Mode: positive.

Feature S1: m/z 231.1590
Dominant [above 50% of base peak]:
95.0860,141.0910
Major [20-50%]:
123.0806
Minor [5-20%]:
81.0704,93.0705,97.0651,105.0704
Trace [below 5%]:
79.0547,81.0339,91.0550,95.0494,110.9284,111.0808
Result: Ion C12H23O4+, likely [M+H]+ of C12H22O4; structure open. Confidence 0.98. It comes off at 3.5 min.
Peak assignments: 81.0704: C6H9+; 93.0705: C7H9+; 95.0860: C7H11+; 97.0651: C6H9O+; 105.0704: C8H9+; 123.0806: C8H11O+; 141.0910: C8H13O2+ loss of C4H10O2

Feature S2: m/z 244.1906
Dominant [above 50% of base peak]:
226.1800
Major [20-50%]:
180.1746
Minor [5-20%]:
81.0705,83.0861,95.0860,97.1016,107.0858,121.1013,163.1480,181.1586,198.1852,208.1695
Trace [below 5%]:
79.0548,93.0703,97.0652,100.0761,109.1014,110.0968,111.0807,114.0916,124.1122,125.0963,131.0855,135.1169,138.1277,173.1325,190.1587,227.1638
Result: Ion C13H26NO3+, likely [M+H]+ of C13H25NO3; structure open. Confidence 0.99. It comes off at 4.3 min.
Peak assignments: 81.0705: C6H9+; 83.0861: C6H11+; 93.0703: C7H9+; 95.0860: C7H11+; 97.1016: C7H13+; 107.0858: C8H11+; 121.1013: C9H13+; 163.1480: C12H19+ loss of CH7NO3; 173.1325: C13H17+ loss of H9NO3; 180.1746: C12H22N+ loss of CH2O2 + H2O; 181.1586: C12H21O+ loss of CH5NO2; 198.1852: C12H24NO+ loss of CH2O2; 208.1695: C13H22NO+ loss of 2 H2O; 226.1800: C13H24NO2+ loss of H2O
Structure candidates for C13H25NO3 [M+H]+, most likely first: 13-amino-13-oxotridecanoic acid, NC(=O)CCCCCCCCCCCC(=O)O (in silico) 0.21; other 0.79

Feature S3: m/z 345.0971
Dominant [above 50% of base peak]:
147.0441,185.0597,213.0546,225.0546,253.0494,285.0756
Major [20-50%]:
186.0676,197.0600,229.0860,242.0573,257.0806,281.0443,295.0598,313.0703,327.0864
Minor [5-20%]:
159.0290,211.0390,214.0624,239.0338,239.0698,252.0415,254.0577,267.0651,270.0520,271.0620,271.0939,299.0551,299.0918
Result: The ion is C18H17O7+. Confidence 1.00. It comes off at 3.7 min.
Peak assignments: 147.0441: C9H7O2+; 159.0290: C6H7O5+; 185.0597: C12H9O2+; 186.0676: C12H10O2+•; 197.0600: C13H9O2+; 211.0390: C13H7O3+; 213.0546: C13H9O3+; 214.0624: C13H10O3+•; 225.0546: C14H9O3+; 229.0860: C14H13O3+; 239.0698: C15H11O3+; 242.0573: C14H10O4+•; 253.0494: C15H9O4+ loss of C3H8O3; 257.0806: C15H13O4+ loss of C3H4O3; 267.0651: C16H11O4+ loss of C2H6O3; 270.0520: C15H10O5+•; 281.0443: C16H9O5+ loss of C2H8O2; 285.0756: C16H13O5+ loss of C2H4O2; 295.0598: C17H11O5+ loss of CH6O2; 299.0551: C16H11O6+ loss of C2H6O; 299.0918: C17H15O5+ loss of CH2O2; 313.0703: C17H13O6+ loss of CH4O; 327.0864: C18H15O6+ loss of H2O

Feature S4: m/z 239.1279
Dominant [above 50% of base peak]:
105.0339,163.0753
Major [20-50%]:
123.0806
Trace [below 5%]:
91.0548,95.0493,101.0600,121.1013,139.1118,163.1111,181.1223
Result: Ion C13H19O4+, likely [M+H]+ of C13H18O4; structure open. Class: Benzene and substituted derivatives. Confidence 0.96. It comes off at 4.4 min.
Peak assignments: 105.0339: C7H5O+; 121.1013: C9H13+; 123.0806: C8H11O+; 163.0753: C10H11O2+ loss of C3H8O2

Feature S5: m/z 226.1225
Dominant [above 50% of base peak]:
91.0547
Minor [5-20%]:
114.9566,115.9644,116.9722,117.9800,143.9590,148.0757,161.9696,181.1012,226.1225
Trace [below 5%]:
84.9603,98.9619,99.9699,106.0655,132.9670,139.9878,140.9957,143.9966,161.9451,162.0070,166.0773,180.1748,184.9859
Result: The ion is C15H16NO+. Class: Benzene and substituted derivatives. Confidence 0.92. It comes off at 5.0 min.
Peak assignments: 91.0547: C7H7+; 148.0757: C9H10NO+ loss of C6H6; 181.1012: C14H13+ loss of CH3NO; 226.1225: C15H16NO+ (precursor)

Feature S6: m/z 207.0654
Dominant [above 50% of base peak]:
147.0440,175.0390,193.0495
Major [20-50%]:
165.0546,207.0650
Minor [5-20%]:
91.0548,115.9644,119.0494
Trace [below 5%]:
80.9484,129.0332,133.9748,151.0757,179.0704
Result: The ion is C11H11O4+. Confidence 1.00. It comes off at 4.4 min.
Peak assignments: 91.0548: C7H7+; 119.0494: C8H7O+ loss of C3H4O3; 147.0440: C9H7O2+ loss of C2H4O2; 165.0546: C9H9O3+ loss of C2H2O; 175.0390: C10H7O3+ loss of CH4O; 179.0704: C10H11O3+ loss of CO; 193.0495: C10H9O4+ loss of CH2; 207.0650: C11H11O4+ (precursor)

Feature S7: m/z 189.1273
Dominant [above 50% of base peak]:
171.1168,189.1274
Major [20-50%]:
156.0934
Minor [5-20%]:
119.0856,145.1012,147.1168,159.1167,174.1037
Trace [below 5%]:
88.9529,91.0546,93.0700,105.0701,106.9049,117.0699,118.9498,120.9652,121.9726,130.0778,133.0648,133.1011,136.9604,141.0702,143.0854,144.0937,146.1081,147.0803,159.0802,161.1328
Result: The ion is C13H17O+. Confidence 1.00. It comes off at 4.4 min.
Peak assignments: 105.0701: C8H9+ loss of C5H8O; 119.0856: C9H11+ loss of C4H6O; 133.0648: C9H9O+ loss of C4H8; 143.0854: C11H11+ loss of C2H6O; 145.1012: C11H13+ loss of C2H4O; 147.0803: C10H11O+ loss of C3H6; 147.1168: C11H15+ loss of C2H2O; 156.0934: C12H12+•; 159.1167: C12H15+ loss of CH2O; 171.1168: C13H15+ loss of H2O; 189.1274: C13H17O+ (precursor)

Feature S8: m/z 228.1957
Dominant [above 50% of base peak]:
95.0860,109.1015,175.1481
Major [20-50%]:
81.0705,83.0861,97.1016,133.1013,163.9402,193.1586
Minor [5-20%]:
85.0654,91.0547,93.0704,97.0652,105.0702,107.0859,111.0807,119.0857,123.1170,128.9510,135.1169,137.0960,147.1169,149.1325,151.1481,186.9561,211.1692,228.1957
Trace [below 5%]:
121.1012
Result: The ion is C13H26NO2+. Class: Fatty Acyls. Confidence 1.00. It comes off at 4.6 min.
Peak assignments: 81.0705: C6H9+; 83.0861: C6H11+; 85.0654: C5H9O+; 91.0547: C7H7+; 93.0704: C7H9+; 95.0860: C7H11+; 97.0652: C6H9O+; 97.1016: C7H13+; 105.0702: C8H9+; 107.0859: C8H11+; 109.1015: C8H13+; 111.0807: C7H11O+; 119.0857: C9H11+; 121.1012: C9H13+; 123.1170: C9H15+; 133.1013: C10H13+ loss of C3H13NO2; 135.1169: C10H15+ loss of C3H11NO2; 147.1169: C11H15+ loss of C2H11NO2; 149.1325: C11H17+ loss of C2H9NO2; 151.1481: C11H19+ loss of C2H7NO2; 175.1481: C13H19+ loss of 2 H2O + NH3; 193.1586: C13H21O+ loss of H2O + NH3; 211.1692: C13H23O2+ loss of NH3; 228.1957: C13H26NO2+ (precursor)

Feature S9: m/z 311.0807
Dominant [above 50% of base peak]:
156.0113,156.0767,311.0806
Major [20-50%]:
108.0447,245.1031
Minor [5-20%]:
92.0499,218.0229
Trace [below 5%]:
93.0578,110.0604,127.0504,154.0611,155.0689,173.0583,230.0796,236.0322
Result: Putatively Sulfadimethoxine (C12H14N4O4S, [M+H]+): c1cc(S(=O)(=O)Nc2cc(OC)nc(OC)n2)ccc1N. It comes off at 4.1 min.
Peak assignments: 92.0499: C6H6N+ (*c1ccc(N)cc1); 108.0447: C6H6NO+; 110.0604: C6H8NO+; 127.0504: C5H7N2O2+; 154.0611: C6H8N3O2+ (*Nc1cc(OC)nc(OC)n1); 156.0113: C6H6NO2S+ (*S(=O)(=O)c1ccc(N)cc1); 156.0767: C6H10N3O2+ (*Nc1cc(OC)nc(OC)n1); 218.0229: C6H8N3O4S+ (*S(=O)(=O)Nc1cc(OC)nc(OC)n1); 245.1031: C12H13N4O2+ loss of H2O2S; 311.0806: C12H15N4O4S+ (precursor)

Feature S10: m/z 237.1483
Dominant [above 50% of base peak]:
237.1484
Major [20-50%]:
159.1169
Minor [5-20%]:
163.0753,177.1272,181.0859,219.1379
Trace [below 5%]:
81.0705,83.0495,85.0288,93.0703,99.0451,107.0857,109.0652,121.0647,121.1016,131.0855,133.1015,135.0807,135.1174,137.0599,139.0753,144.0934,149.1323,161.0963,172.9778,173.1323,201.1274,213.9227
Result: The ion is C14H21O3+. Confidence 1.00. It comes off at 4.2 min.
Peak assignments: 81.0705: C6H9+; 83.0495: C5H7O+; 85.0288: C4H5O2+; 93.0703: C7H9+; 99.0451: C5H7O2+; 107.0857: C8H11+; 109.0652: C7H9O+; 121.0647: C8H9O+; 121.1016: C9H13+; 131.0855: C10H11+; 133.1015: C10H13+; 135.0807: C9H11O+; 135.1174: C10H15+; 137.0599: C8H9O2+; 139.0753: C8H11O2+ loss of C6H10O; 149.1323: C11H17+ loss of C3H4O3; 159.1169: C12H15+ loss of C2H6O3; 161.0963: C11H13O+ loss of C3H8O2; 163.0753: C10H11O2+ loss of C4H10O; 173.1323: C13H17+ loss of CH2O2 + H2O; 177.1272: C12H17O+ loss of C2H4O2; 181.0859: C10H13O3+ loss of C4H8; 201.1274: C14H17O+ loss of 2 H2O; 219.1379: C14H19O2+ loss of H2O; 237.1484: C14H21O3+ (precursor)

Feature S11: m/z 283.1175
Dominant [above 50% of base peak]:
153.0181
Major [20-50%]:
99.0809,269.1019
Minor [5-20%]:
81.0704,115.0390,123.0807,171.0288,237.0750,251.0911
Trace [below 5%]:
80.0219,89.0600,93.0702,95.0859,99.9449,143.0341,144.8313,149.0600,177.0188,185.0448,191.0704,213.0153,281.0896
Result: Ion C14H19O6+, likely [M+H]+ of C14H18O6; structure open. Confidence 0.95. It comes off at 5.2 min.
Peak assignments: 81.0704: C6H9+; 99.0809: C6H11O+; 115.0390: C5H7O3+; 123.0807: C8H11O+; 143.0341: C6H7O4+; 153.0181: C7H5O4+; 171.0288: C7H7O5+; 191.0704: C11H11O3+ loss of C3H8O3; 251.0911: C13H15O5+ loss of CH4O; 269.1019: C13H17O6+ loss of CH2

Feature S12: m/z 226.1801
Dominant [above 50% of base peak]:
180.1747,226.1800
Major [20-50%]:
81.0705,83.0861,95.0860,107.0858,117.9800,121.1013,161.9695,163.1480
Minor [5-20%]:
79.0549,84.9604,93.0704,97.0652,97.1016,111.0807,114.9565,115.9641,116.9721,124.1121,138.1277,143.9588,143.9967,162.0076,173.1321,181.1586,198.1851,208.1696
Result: The ion is C13H24NO2+. Confidence 1.00. It comes off at 4.3 min.
Peak assignments: 79.0549: C6H7+; 81.0705: C6H9+; 83.0861: C6H11+; 93.0704: C7H9+; 95.0860: C7H11+; 97.0652: C6H9O+; 97.1016: C7H13+; 107.0858: C8H11+; 111.0807: C7H11O+; 121.1013: C9H13+; 124.1121: C8H14N+; 138.1277: C9H16N+ loss of C4H8O2; 163.1480: C12H19+ loss of CH5NO2; 173.1321: C13H17+ loss of 2 H2O + NH3; 180.1747: C12H22N+ loss of CH2O2; 181.1586: C12H21O+ loss of CH3NO; 198.1851: C12H24NO+ loss of CO; 208.1696: C13H22NO+ loss of H2O; 226.1800: C13H24NO2+ (precursor)

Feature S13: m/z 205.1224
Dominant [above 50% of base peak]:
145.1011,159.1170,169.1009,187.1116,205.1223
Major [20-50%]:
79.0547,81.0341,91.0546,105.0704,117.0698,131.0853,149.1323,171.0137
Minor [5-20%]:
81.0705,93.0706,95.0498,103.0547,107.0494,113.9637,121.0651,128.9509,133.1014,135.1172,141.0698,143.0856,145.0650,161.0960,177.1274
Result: The ion is C13H17O2+. Confidence 1.00. It comes off at 4.7 min.
Peak assignments: 79.0547: C6H7+; 81.0341: C5H5O+; 81.0705: C6H9+; 91.0546: C7H7+; 93.0706: C7H9+; 95.0498: C6H7O+; 103.0547: C8H7+; 105.0704: C8H9+; 107.0494: C7H7O+ loss of C6H10O; 117.0698: C9H9+ loss of C4H8O2; 121.0651: C8H9O+ loss of C5H8O; 131.0853: C10H11+ loss of C3H6O2; 133.1014: C10H13+ loss of C3H4O2; 135.1172: C10H15+ loss of C3H2O2; 141.0698: C11H9+ loss of C2H8O2; 143.0856: C11H11+ loss of C2H6O2; 145.0650: C10H9O+ loss of C3H8O; 145.1011: C11H13+ loss of C2H4O2; 149.1323: C11H17+ loss of C2O2; 159.1170: C12H15+ loss of CH2O2; 161.0960: C11H13O+ loss of C2H4O; 169.1009: C13H13+ loss of 2 H2O; 177.1274: C12H17O+ loss of CO; 187.1116: C13H15O+ loss of H2O; 205.1223: C13H17O2+ (precursor)

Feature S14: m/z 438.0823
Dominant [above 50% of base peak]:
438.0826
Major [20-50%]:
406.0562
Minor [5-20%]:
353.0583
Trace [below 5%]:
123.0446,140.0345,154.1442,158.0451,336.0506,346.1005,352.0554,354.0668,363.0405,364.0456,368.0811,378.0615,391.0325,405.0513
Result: Not annotated. It comes off at 4.2 min.

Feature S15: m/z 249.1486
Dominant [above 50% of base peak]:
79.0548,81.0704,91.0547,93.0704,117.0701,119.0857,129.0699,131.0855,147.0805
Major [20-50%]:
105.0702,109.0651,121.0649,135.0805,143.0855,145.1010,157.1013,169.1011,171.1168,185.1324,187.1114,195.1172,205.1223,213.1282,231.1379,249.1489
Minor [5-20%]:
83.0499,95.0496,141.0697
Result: The ion is C15H21O3+. Confidence 1.00. It comes off at 5.0 min.
Peak assignments: 79.0548: C6H7+; 81.0704: C6H9+; 83.0499: C5H7O+; 91.0547: C7H7+; 93.0704: C7H9+; 95.0496: C6H7O+; 105.0702: C8H9+; 109.0651: C7H9O+; 117.0701: C9H9+; 119.0857: C9H11+; 121.0649: C8H9O+; 129.0699: C10H9+; 131.0855: C10H11+; 135.0805: C9H11O+; 143.0855: C11H11+; 145.1010: C11H13+; 147.0805: C10H11O+; 157.1013: C12H13+ loss of C3H8O3; 169.1011: C13H13+ loss of C2H8O3; 171.1168: C13H15+ loss of C2H6O3; 185.1324: C14H17+ loss of CH2O2 + H2O; 187.1114: C13H15O+ loss of C2H6O2; 195.1172: C15H15+ loss of 3 H2O; 205.1223: C13H17O2+ loss of C2H4O; 213.1282: C15H17O+ loss of 2 H2O; 231.1379: C15H19O2+ loss of H2O; 249.1489: C15H21O3+ (precursor)

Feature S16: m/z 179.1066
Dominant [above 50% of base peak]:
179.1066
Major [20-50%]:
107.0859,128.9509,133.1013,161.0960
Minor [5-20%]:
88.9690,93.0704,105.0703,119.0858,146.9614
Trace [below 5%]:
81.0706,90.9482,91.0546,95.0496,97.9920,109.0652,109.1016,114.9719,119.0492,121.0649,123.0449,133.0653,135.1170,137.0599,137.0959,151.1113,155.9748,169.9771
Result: The ion is C11H15O2+. Confidence 1.00. It comes off at 3.6 min.
Peak assignments: 91.0546: C7H7+ loss of C4H8O2; 93.0704: C7H9+ loss of C4H6O2; 95.0496: C6H7O+ loss of C5H8O; 105.0703: C8H9+ loss of C3H6O2; 107.0859: C8H11+ loss of C3H4O2; 109.1016: C8H13+ loss of C3H2O2; 119.0492: C8H7O+ loss of C3H8O; 119.0858: C9H11+ loss of C2H4O2; 121.0649: C8H9O+ loss of C3H6O; 133.1013: C10H13+ loss of CH2O2; 135.1170: C10H15+ loss of CO2; 137.0599: C8H9O2+ loss of C3H6; 137.0959: C9H13O+ loss of C2H2O; 151.1113: C10H15O+ loss of CO; 161.0960: C11H13O+ loss of H2O; 179.1066: C11H15O2+ (precursor)

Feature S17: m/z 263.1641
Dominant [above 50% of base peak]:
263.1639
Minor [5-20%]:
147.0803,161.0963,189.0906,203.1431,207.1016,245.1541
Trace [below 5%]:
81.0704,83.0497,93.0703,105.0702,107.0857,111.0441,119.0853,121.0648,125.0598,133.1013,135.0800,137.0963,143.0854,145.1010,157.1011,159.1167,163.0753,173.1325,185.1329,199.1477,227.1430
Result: The ion is C16H23O3+. Confidence 1.00. It comes off at 4.7 min.
Peak assignments: 81.0704: C6H9+; 83.0497: C5H7O+; 93.0703: C7H9+; 105.0702: C8H9+; 107.0857: C8H11+; 111.0441: C6H7O2+; 119.0853: C9H11+; 121.0648: C8H9O+; 125.0598: C7H9O2+; 133.1013: C10H13+; 135.0800: C9H11O+; 137.0963: C9H13O+; 143.0854: C11H11+; 145.1010: C11H13+; 147.0803: C10H11O+; 157.1011: C12H13+; 159.1167: C12H15+; 161.0963: C11H13O+; 163.0753: C10H11O2+; 173.1325: C13H17+ loss of C3H6O3; 185.1329: C14H17+ loss of C2H6O3; 189.0906: C12H13O2+ loss of C4H10O; 199.1477: C15H19+ loss of CH2O2 + H2O; 203.1431: C14H19O+ loss of C2H4O2; 207.1016: C12H15O3+ loss of C4H8; 227.1430: C16H19O+ loss of 2 H2O; 245.1541: C16H21O2+ loss of H2O; 263.1639: C16H23O3+ (precursor)

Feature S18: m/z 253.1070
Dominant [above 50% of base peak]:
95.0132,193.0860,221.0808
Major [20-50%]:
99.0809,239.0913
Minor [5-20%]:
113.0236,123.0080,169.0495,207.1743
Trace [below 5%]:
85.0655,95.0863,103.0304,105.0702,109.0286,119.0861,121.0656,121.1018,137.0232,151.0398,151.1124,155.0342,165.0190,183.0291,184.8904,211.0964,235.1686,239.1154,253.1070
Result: The ion is C13H17O5+. Confidence 0.97. It comes off at 5.1 min.
Peak assignments: 95.0132: C5H3O2+; 99.0809: C6H11O+; 113.0236: C5H5O3+; 137.0232: C7H5O3+; 169.0495: C8H9O4+ loss of C5H8O; 183.0291: C8H7O5+ loss of C5H10; 193.0860: C11H13O3+ loss of C2H4O2; 211.0964: C11H15O4+ loss of C2H2O; 221.0808: C12H13O4+ loss of CH4O; 239.0913: C12H15O5+ loss of CH2; 253.1070: C13H17O5+ (precursor)

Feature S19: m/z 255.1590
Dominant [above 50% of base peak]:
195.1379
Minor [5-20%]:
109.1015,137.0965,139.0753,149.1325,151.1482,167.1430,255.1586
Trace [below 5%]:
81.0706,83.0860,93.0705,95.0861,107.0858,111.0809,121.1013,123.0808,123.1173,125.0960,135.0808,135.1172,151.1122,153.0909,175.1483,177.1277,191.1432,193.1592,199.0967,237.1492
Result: The ion is C14H23O4+. Confidence 0.99. It comes off at 4.8 min.
Peak assignments: 95.0861: C7H11+; 109.1015: C8H13+; 125.0960: C8H13O+; 137.0965: C9H13O+; 139.0753: C8H11O2+; 149.1325: C11H17+; 151.1482: C11H19+; 167.1430: C11H19O+ loss of C3H4O3; 191.1432: C13H19O+ loss of CH2O2 + H2O; 195.1379: C12H19O2+ loss of C2H4O2; 255.1586: C14H23O4+ (precursor)

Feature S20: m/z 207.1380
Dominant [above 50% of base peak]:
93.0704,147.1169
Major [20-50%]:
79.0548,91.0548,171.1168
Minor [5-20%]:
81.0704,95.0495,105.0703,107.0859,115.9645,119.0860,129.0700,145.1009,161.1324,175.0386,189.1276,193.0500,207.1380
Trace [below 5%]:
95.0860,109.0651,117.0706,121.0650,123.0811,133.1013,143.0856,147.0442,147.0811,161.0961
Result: The ion is C13H19O2+. Confidence 1.00. It comes off at 4.8 min.
Peak assignments: 79.0548: C6H7+; 81.0704: C6H9+; 91.0548: C7H7+; 93.0704: C7H9+; 95.0495: C6H7O+; 95.0860: C7H11+; 105.0703: C8H9+; 107.0859: C8H11+; 109.0651: C7H9O+ loss of C6H10O; 119.0860: C9H11+ loss of C4H8O2; 129.0700: C10H9+ loss of C3H10O2; 133.1013: C10H13+ loss of C3H6O2; 143.0856: C11H11+ loss of C2H8O2; 145.1009: C11H13+ loss of C2H6O2; 147.1169: C11H15+ loss of C2H4O2; 161.1324: C12H17+ loss of CH2O2; 171.1168: C13H15+ loss of 2 H2O; 189.1276: C13H17O+ loss of H2O; 207.1380: C13H19O2+ (precursor)

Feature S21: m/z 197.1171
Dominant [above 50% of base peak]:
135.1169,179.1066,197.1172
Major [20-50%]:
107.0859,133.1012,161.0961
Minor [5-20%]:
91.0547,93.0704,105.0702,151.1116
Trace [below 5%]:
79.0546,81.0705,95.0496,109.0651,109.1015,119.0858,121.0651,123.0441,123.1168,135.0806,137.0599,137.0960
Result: Loliolide, C11H16O3, [M+H]+, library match (level 2). SMILES CC1(C)CC(O)CC2(C)OC(=O)C=C12. Belongs to Organoheterocyclic compounds / Benzofurans. It comes off at 3.6 min.
Peak assignments: 79.0546: C6H7+; 81.0705: C6H9+; 91.0547: C7H7+; 93.0704: C7H9+; 95.0496: C6H7O+; 105.0702: C8H9+ loss of C3H8O3; 107.0859: C8H11+ loss of C3H6O3; 109.0651: C7H9O+ loss of C4H8O2; 109.1015: C8H13+ loss of C3H4O3; 119.0858: C9H11+ loss of C2H6O3; 121.0651: C8H9O+ loss of C3H8O2; 123.0441: C7H7O2+ loss of C4H10O; 123.1168: C9H15+ loss of C2H2O3; 133.1012: C10H13+ loss of CH2O2 + H2O; 135.0806: C9H11O+ loss of C2H6O2; 135.1169: C10H15+ loss of CH2O3; 137.0599: C8H9O2+ loss of C3H8O; 137.0960: C9H13O+ loss of C2H4O2; 151.1116: C10H15O+ loss of CH2O2; 161.0961: C11H13O+ loss of 2 H2O; 179.1066: C11H15O2+ loss of H2O; 197.1172: C11H17O3+ (precursor)

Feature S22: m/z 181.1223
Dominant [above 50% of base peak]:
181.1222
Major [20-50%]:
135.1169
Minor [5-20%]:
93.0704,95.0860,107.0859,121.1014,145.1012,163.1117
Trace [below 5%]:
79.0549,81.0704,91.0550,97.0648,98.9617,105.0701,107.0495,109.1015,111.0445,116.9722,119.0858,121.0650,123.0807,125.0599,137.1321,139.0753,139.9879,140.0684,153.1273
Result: Putatively Dihydroactinidiolide (C11H16O2, [M+H]+): CC1(C)CCCC2(C)OC(=O)C=C12. It comes off at 4.7 min.
Peak assignments: 79.0549: C6H7+; 81.0704: C6H9+; 91.0550: C7H7+ loss of C4H10O2; 93.0704: C7H9+ loss of C4H8O2; 95.0860: C7H11+ loss of C4H6O2; 97.0648: C6H9O+ loss of C5H8O; 105.0701: C8H9+ loss of C3H8O2; 107.0495: C7H7O+ loss of C4H10O; 107.0859: C8H11+ loss of C3H6O2; 109.1015: C8H13+ loss of C3H4O2; 111.0445: C6H7O2+ loss of C5H10; 119.0858: C9H11+ loss of C2H6O2; 121.0650: C8H9O+ loss of C3H8O; 121.1014: C9H13+ loss of C2H4O2; 123.0807: C8H11O+ loss of C3H6O; 125.0599: C7H9O2+ loss of C4H8; 135.1169: C10H15+ loss of CH2O2; 137.1321: C10H17+ loss of CO2; 139.0753: C8H11O2+ loss of C3H6; 145.1012: C11H13+ loss of 2 H2O; 153.1273: C10H17O+ loss of CO; 163.1117: C11H15O+ loss of H2O; 181.1222: C11H17O2+ (precursor)

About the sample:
Sample origin: Stachytarpheta cayennensis
Acquired on: Q Exactive
Material: plant
Method: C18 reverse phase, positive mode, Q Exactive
Extract: methanol-water (4:1)
Latitude and longitude as deposited: 21.64 N, 158.07 W
Title: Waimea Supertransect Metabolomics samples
